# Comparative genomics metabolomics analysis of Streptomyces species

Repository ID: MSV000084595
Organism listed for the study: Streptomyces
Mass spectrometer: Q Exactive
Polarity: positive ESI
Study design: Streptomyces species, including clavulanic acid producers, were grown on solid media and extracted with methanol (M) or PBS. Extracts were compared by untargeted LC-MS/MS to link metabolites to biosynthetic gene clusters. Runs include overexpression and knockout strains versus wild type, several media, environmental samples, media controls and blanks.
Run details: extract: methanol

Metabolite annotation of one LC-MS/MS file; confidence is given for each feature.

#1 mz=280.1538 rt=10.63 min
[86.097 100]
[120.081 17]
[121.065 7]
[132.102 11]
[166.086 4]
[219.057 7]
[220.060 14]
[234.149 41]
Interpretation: The ion is C15H22NO4+.
Peak assignments: 234.149 = C14H20NO2+; 166.086 = C9H12NO2+; 132.102 = C6H14NO2+; 121.065 = C8H9O+; 120.081 = C8H10N+; 86.097 = C5H12N+

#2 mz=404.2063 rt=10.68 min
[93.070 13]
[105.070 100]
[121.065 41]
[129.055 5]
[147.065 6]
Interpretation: Likely formula C22H26O6 ([M+NH4]+, ion C22H30NO6+).
Structure candidates for C22H26O6 [M+NH4]+, most likely first: 0.47 Cc1ccc(C2OC3COC(c4ccc(C)cc4)OC3C(C(O)CO)O2)cc1; 0.09 Cc1ccc(C2OCC(C(O)C(O)C3COC(c4ccc(C)cc4)O3)O2)cc1; 0.04 Cc1ccccc1C1OC2COC(c3ccccc3C)OC2C(C(O)CO)O1; 0.03 Cc1ccc(C2OCC(C3OC(c4ccc(C)cc4)OC3C(O)CO)O2)cc1; 0.37 something else
Peak assignments: 147.065 = C6H11O4+; 129.055 = C6H9O3+; 121.065 = C8H9O+; 105.070 = C8H9+; 93.070 = C7H9+

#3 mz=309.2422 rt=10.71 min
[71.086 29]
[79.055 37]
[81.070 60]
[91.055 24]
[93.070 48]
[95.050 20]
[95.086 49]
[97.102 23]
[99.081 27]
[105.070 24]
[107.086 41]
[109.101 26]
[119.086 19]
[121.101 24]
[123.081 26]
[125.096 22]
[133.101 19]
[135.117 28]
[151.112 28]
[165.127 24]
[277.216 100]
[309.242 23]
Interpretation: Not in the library, but it fragments like FA 18:3;O offset by +14.0157 = +CH2. (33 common, 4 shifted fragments) That gives C19H32O3 ([M+H]+). Likely change: one more CH2 (methylated form or homolog). The link is tentative.
Peak assignments: 309.242 = precursor; 277.216 = C18H29O2+; 165.127 = C11H17O+; 151.112 = C10H15O+; 135.117 = C10H15+; 133.101 = C10H13+; 125.096 = C8H13O+; 123.081 = C8H11O+; 121.101 = C9H13+; 119.086 = C9H11+; 109.101 = C8H13+; 107.086 = C8H11+; 105.070 = C8H9+; 99.081 = C6H11O+; 97.102 = C7H13+; 95.086 = C7H11+; 95.050 = C6H7O+; 93.070 = C7H9+; 91.055 = C7H7+; 81.070 = C6H9+; 79.055 = C6H7+; 71.086 = C5H11+

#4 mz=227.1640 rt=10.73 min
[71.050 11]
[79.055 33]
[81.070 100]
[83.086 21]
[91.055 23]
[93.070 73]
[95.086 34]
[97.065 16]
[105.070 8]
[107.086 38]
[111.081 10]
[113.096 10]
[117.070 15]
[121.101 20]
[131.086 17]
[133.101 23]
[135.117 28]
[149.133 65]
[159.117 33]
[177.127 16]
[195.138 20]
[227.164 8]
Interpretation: The ion is C13H23O3+.
Peak assignments: 227.164 = precursor; 195.138 = C12H19O2+; 177.127 = C12H17O+; 159.117 = C12H15+; 149.133 = C11H17+; 135.117 = C10H15+; 133.101 = C10H13+; 131.086 = C10H11+; 121.101 = C9H13+; 117.070 = C9H9+; 113.096 = C7H13O+; 111.081 = C7H11O+; 107.086 = C8H11+; 105.070 = C8H9+; 97.065 = C6H9O+; 95.086 = C7H11+; 93.070 = C7H9+; 91.055 = C7H7+; 83.086 = C6H11+; 81.070 = C6H9+; 79.055 = C6H7+; 71.050 = C4H7O+

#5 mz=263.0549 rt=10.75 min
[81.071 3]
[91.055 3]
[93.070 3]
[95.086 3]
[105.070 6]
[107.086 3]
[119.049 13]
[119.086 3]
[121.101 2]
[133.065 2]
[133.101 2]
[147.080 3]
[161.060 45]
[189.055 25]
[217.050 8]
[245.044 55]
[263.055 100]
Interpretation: Likely formula C13H10O6 ([M+H]+, ion C13H11O6+).
Peak assignments: 263.055 = precursor; 245.044 = C13H9O5+; 217.050 = C12H9O4+; 189.055 = C11H9O3+; 161.060 = C10H9O2+; 147.080 = C10H11O+; 133.065 = C9H9O+; 119.049 = C8H7O+; 91.055 = C7H7+

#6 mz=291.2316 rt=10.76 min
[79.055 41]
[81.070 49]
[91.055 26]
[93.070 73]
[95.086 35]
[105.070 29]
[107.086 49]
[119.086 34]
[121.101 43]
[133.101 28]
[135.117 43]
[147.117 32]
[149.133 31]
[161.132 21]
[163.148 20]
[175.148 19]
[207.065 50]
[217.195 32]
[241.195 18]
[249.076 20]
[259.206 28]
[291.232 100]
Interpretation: The ion is C19H31O2+.
Peak assignments: 291.232 = precursor; 259.206 = C18H27O+; 241.195 = C18H25+; 217.195 = C16H25+; 175.148 = C13H19+; 163.148 = C12H19+; 161.132 = C12H17+; 149.133 = C11H17+; 147.117 = C11H15+; 135.117 = C10H15+; 133.101 = C10H13+; 121.101 = C9H13+; 119.086 = C9H11+; 107.086 = C8H11+; 105.070 = C8H9+; 95.086 = C7H11+; 93.070 = C7H9+; 91.055 = C7H7+; 81.070 = C6H9+; 79.055 = C6H7+

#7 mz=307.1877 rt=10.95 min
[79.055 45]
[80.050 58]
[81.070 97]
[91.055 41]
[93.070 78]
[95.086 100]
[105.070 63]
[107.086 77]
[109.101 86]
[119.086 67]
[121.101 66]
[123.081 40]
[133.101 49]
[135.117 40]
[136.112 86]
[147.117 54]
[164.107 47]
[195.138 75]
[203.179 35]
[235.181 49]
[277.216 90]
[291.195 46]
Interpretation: The ion is C16H28NaO4+. This ion alone may not settle the call.
Peak assignments: 203.179 = C15H23+; 195.138 = C12H19O2+; 147.117 = C11H15+; 135.117 = C10H15+; 133.101 = C10H13+; 123.081 = C8H11O+; 121.101 = C9H13+; 119.086 = C9H11+; 109.101 = C8H13+; 107.086 = C8H11+; 105.070 = C8H9+; 95.086 = C7H11+; 93.070 = C7H9+; 91.055 = C7H7+; 81.070 = C6H9+; 79.055 = C6H7+

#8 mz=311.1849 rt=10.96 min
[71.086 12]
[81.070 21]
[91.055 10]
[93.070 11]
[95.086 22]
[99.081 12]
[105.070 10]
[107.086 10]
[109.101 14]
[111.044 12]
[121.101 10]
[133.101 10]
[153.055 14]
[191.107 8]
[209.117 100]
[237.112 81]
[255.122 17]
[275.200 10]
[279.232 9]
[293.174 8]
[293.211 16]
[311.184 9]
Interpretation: The ion is C17H27O5+.
Peak assignments: 311.184 = precursor; 293.174 = C17H25O4+; 255.122 = C13H19O5+; 237.112 = C13H17O4+; 209.117 = C12H17O3+; 191.107 = C12H15O2+; 153.055 = C8H9O3+; 133.101 = C10H13+; 121.101 = C9H13+; 111.044 = C6H7O2+; 109.101 = C8H13+; 107.086 = C8H11+; 105.070 = C8H9+; 99.081 = C6H11O+; 95.086 = C7H11+; 93.070 = C7H9+; 91.055 = C7H7+; 81.070 = C6H9+; 71.086 = C5H11+

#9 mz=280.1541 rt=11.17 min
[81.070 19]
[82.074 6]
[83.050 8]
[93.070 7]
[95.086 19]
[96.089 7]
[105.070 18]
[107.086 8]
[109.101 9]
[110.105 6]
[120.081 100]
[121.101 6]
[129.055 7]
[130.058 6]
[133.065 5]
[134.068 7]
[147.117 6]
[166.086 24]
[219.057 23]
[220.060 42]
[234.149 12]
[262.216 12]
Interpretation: The ion is C15H22NO4+.
Peak assignments: 234.149 = C14H20NO2+; 166.086 = C9H12NO2+; 147.117 = C11H15+; 133.065 = C9H9O+; 129.055 = C6H9O3+; 121.101 = C9H13+; 120.081 = C8H10N+; 109.101 = C8H13+; 107.086 = C8H11+; 105.070 = C8H9+; 95.086 = C7H11+; 93.070 = C7H9+; 83.050 = C5H7O+; 81.070 = C6H9+

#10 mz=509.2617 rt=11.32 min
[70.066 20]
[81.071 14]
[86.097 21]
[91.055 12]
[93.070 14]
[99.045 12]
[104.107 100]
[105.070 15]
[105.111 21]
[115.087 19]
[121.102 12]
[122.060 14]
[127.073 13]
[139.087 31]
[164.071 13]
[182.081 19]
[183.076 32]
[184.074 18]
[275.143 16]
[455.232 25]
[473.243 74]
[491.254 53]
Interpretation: Likely formula C29H36N2O6 ([M+H]+, ion C29H37N2O6+).
Peak assignments: 491.254 = C29H35N2O5+; 473.243 = C29H33N2O4+; 455.232 = C26H33NO6+•; 275.143 = C20H19O+; 184.074 = C9H12O4+•; 183.076 = C8H11N2O3+; 182.081 = C9H12NO3+; 164.071 = C9H10NO2+; 139.087 = C7H11N2O+; 122.060 = C7H8NO+; 121.102 = C9H13+; 115.087 = C5H11N2O+; 105.070 = C8H9+; 104.107 = C5H14NO+; 99.045 = C5H7O2+; 93.070 = C7H9+; 91.055 = C7H7+; 86.097 = C5H12N+; 81.071 = C6H9+; 70.066 = C4H8N+

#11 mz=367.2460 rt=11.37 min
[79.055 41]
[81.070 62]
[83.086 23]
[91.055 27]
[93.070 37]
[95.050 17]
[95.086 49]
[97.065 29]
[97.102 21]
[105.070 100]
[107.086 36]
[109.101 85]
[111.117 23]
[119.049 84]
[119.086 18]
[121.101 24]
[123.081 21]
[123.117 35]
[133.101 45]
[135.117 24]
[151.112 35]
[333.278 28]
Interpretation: The ion is C21H35O5+.
Peak assignments: 151.112 = C10H15O+; 135.117 = C10H15+; 133.101 = C10H13+; 123.117 = C9H15+; 123.081 = C8H11O+; 121.101 = C9H13+; 119.086 = C9H11+; 119.049 = C8H7O+; 111.117 = C8H15+; 109.101 = C8H13+; 107.086 = C8H11+; 105.070 = C8H9+; 97.102 = C7H13+; 97.065 = C6H9O+; 95.086 = C7H11+; 95.050 = C6H7O+; 93.070 = C7H9+; 91.055 = C7H7+; 83.086 = C6H11+; 81.070 = C6H9+; 79.055 = C6H7+

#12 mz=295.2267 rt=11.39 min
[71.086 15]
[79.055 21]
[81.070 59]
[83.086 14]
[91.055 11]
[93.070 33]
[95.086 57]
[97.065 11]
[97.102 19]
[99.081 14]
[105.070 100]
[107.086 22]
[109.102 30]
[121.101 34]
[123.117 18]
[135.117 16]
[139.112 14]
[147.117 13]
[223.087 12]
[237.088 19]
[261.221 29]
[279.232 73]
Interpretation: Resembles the [M+H-H2O]+ spectrum of FA 18:2;O (m/z 279.2319); the precursor differs by +O. 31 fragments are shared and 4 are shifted. Ion formula C18H31O3+. Treat the relationship as a lead only.
Peak assignments: 147.117 = C11H15+; 139.112 = C9H15O+; 135.117 = C10H15+; 123.117 = C9H15+; 121.101 = C9H13+; 109.102 = C8H13+; 107.086 = C8H11+; 105.070 = C8H9+; 99.081 = C6H11O+; 97.102 = C7H13+; 97.065 = C6H9O+; 95.086 = C7H11+; 93.070 = C7H9+; 91.055 = C7H7+; 83.086 = C6H11+; 81.070 = C6H9+; 79.055 = C6H7+; 71.086 = C5H11+

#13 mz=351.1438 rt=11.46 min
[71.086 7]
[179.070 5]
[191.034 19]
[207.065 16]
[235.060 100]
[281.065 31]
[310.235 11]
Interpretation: Likely formula C18H22O7 ([M+H]+, ion C18H23O7+).
Peak assignments: 281.065 = C13H13O7+; 235.060 = C12H11O5+; 207.065 = C11H11O4+; 191.034 = C10H7O4+; 179.070 = C10H11O3+; 71.086 = C5H11+

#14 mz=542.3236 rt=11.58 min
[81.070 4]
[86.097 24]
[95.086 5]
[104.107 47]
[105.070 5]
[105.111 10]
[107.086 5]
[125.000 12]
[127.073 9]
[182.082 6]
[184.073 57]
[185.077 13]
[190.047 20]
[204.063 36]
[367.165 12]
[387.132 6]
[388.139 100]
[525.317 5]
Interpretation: lysophosphatidylcholine; LPC 20:5; C28H48NO7P; [M+H]+. Double-bond position and branching are not determined.
Peak assignments: 204.063 = C4H15NO6P+; 190.047 = C3H13NO6P+; 184.073 = C5H15NO4P+; 182.082 = C9H12NO3+; 125.000 = C2H6O4P+; 107.086 = C8H11+; 105.070 = C8H9+; 104.107 = C5H14NO+; 95.086 = C7H11+; 86.097 = C5H12N+; 81.070 = C6H9+

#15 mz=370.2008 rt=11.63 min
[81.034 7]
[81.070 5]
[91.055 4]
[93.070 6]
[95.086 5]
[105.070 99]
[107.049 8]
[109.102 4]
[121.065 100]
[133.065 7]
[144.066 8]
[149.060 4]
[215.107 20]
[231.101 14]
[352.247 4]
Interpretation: The ion is C22H28NO4+.
Peak assignments: 231.101 = C14H15O3+; 215.107 = C14H15O2+; 149.060 = C9H9O2+; 133.065 = C9H9O+; 121.065 = C8H9O+; 109.102 = C8H13+; 107.049 = C7H7O+; 105.070 = C8H9+; 95.086 = C7H11+; 93.070 = C7H9+; 91.055 = C7H7+; 81.070 = C6H9+; 81.034 = C5H5O+

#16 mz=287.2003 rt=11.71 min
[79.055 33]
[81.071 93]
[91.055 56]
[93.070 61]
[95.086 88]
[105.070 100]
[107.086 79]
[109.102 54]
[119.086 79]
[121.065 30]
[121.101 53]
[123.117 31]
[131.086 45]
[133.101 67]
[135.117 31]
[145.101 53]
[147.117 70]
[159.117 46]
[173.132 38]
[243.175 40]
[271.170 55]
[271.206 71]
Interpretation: The ion is C19H27O2+.
Peak assignments: 271.170 = C18H23O2+; 243.175 = C17H23O+; 173.132 = C13H17+; 159.117 = C12H15+; 147.117 = C11H15+; 145.101 = C11H13+; 135.117 = C10H15+; 133.101 = C10H13+; 131.086 = C10H11+; 123.117 = C9H15+; 121.101 = C9H13+; 121.065 = C8H9O+; 119.086 = C9H11+; 109.102 = C8H13+; 107.086 = C8H11+; 105.070 = C8H9+; 95.086 = C7H11+; 93.070 = C7H9+; 91.055 = C7H7+; 81.071 = C6H9+; 79.055 = C6H7+

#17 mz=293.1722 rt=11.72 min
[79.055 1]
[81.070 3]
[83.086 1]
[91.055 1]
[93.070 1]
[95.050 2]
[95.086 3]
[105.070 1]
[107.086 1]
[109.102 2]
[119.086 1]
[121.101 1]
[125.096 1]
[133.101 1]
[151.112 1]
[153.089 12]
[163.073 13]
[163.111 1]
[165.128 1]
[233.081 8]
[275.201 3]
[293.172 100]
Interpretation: Likely formula C15H26O4 ([M+Na]+, ion C15H26NaO4+).
Peak assignments: 293.172 = precursor; 165.128 = C11H17O+; 163.073 = C8H12NaO2+; 153.089 = C7H14NaO2+; 151.112 = C10H15O+; 133.101 = C10H13+; 125.096 = C8H13O+; 121.101 = C9H13+; 119.086 = C9H11+; 109.102 = C8H13+; 107.086 = C8H11+; 105.070 = C8H9+; 95.086 = C7H11+; 95.050 = C6H7O+; 93.070 = C7H9+; 91.055 = C7H7+; 83.086 = C6H11+; 81.070 = C6H9+; 79.055 = C6H7+

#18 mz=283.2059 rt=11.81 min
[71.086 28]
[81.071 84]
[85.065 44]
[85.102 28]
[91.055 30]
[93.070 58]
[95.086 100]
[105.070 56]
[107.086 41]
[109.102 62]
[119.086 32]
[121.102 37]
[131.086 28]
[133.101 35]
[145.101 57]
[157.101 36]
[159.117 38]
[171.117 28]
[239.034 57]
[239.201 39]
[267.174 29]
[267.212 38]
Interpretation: The ion is C20H27O+.
Peak assignments: 267.174 = C19H23O+; 171.117 = C13H15+; 159.117 = C12H15+; 157.101 = C12H13+; 145.101 = C11H13+; 133.101 = C10H13+; 131.086 = C10H11+; 121.102 = C9H13+; 119.086 = C9H11+; 109.102 = C8H13+; 107.086 = C8H11+; 105.070 = C8H9+; 95.086 = C7H11+; 93.070 = C7H9+; 91.055 = C7H7+; 85.102 = C6H13+; 85.065 = C5H9O+; 81.071 = C6H9+; 71.086 = C5H11+

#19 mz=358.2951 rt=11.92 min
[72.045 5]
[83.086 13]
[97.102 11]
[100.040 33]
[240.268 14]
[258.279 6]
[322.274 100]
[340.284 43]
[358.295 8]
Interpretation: The ion is C20H40NO4+.
Peak assignments: 358.295 = precursor; 322.274 = C20H36NO2+; 258.279 = C16H36NO+; 240.268 = C16H34N+; 100.040 = C4H6NO2+; 97.102 = C7H13+; 83.086 = C6H11+; 72.045 = C3H6NO+

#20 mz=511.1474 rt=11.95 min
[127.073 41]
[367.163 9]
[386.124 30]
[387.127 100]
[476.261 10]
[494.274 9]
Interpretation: No annotation.

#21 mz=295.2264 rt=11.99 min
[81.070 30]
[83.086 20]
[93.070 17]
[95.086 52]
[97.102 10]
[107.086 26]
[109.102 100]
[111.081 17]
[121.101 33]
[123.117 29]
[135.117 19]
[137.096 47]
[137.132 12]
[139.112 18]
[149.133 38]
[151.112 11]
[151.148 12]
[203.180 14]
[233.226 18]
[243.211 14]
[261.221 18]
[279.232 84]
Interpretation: Level 3: related to FA 18:2;O, with -H2 (-2.0157 Da). (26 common, 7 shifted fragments) That gives C18H30O3 ([M+H]+). The formula is firmer than the structure.
Peak assignments: 233.226 = C17H29+; 151.148 = C11H19+; 151.112 = C10H15O+; 149.133 = C11H17+; 139.112 = C9H15O+; 137.132 = C10H17+; 137.096 = C9H13O+; 135.117 = C10H15+; 123.117 = C9H15+; 121.101 = C9H13+; 111.081 = C7H11O+; 109.102 = C8H13+; 107.086 = C8H11+; 97.102 = C7H13+; 95.086 = C7H11+; 93.070 = C7H9+; 83.086 = C6H11+; 81.070 = C6H9+

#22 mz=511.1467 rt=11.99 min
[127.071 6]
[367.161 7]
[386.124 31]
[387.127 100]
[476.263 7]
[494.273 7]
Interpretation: Unassigned.

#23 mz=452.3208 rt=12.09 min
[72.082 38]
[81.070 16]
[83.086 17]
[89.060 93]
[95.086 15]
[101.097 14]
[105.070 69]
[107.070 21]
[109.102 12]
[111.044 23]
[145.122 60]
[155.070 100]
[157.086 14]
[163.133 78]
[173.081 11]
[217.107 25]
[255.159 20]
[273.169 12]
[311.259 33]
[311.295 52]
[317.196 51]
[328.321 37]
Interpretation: The ion is C22H46NO8+.
Peak assignments: 328.321 = C20H42NO2+; 311.295 = C20H39O2+; 311.259 = C19H35O3+; 217.107 = C10H17O5+; 173.081 = C8H13O4+; 163.133 = C8H19O3+; 157.086 = C8H13O3+; 155.070 = C8H11O3+; 145.122 = C8H17O2+; 111.044 = C6H7O2+; 109.102 = C8H13+; 107.070 = C4H11O3+; 105.070 = C8H9+; 101.097 = C6H13O+; 95.086 = C7H11+; 89.060 = C4H9O2+; 83.086 = C6H11+; 81.070 = C6H9+

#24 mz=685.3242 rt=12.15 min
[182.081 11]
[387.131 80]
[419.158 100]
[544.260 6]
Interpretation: No confident match or formula.

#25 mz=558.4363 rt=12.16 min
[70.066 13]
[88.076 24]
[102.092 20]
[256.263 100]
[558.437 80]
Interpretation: Precursor ion composition C31H60NO7+; no structure assigned.
Peak assignments: 558.437 = precursor; 256.263 = C16H34NO+; 102.092 = C5H12NO+; 88.076 = C4H10NO+; 70.066 = C4H8N+
